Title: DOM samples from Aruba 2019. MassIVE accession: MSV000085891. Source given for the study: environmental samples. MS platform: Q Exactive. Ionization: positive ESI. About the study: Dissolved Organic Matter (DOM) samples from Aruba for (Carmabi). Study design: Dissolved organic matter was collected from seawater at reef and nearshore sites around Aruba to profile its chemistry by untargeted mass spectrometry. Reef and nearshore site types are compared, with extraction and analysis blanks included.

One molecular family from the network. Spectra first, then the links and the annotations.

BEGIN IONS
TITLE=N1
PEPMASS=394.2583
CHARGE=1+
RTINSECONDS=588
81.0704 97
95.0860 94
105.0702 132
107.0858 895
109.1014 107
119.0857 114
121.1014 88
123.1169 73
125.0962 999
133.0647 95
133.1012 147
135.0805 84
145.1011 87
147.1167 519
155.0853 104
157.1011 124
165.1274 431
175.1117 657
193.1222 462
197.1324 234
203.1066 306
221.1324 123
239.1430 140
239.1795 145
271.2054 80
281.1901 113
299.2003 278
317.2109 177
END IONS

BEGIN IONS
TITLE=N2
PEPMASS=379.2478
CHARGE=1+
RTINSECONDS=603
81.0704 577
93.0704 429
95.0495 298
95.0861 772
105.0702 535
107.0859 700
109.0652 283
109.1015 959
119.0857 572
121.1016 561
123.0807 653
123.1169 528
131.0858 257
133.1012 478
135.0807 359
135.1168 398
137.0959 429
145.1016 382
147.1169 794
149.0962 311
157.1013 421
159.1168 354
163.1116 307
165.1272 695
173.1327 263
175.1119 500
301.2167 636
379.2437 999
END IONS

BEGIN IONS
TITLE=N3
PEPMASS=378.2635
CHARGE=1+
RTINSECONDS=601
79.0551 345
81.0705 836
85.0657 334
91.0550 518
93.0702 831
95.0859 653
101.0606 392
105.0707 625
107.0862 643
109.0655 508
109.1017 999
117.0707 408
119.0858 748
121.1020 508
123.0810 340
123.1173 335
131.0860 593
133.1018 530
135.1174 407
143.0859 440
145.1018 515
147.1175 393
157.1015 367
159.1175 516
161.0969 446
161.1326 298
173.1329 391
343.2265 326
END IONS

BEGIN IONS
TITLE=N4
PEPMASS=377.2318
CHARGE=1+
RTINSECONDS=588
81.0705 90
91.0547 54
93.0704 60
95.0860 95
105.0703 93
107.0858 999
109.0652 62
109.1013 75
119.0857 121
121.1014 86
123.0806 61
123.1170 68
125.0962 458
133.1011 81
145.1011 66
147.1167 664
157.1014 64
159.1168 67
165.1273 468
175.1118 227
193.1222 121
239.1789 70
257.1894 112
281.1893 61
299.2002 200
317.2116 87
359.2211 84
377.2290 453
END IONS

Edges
N2 vs N3: delta m/z 0.9843, +O -HN
N2 vs N4: delta m/z 2.0159, +H2
N1 vs N4: delta m/z 17.0264, +H3N

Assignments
N2: [M+H]+ of C22H34O5. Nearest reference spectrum 5-[5-(acetyloxymethyl)-1,2,4a-trimethyl-7-oxo-3,4,8,8a-tetrahydro-2H-naphthalen-1-yl]-3-methylpentanoic acid, CC(=O)OCC1=CC(=O)CC2C1(C)CCC(C)C2(C)CCC(C)CC(=O)O; the fit is partial, so an isomer is as likely.
N3: Composition C22H36NO4+; not identified further.
N4: Composition C22H33O5+; not identified further.
N1: C22H36NO5+; most likely C22H32O5 as [M+NH4]+. No structure assigned.
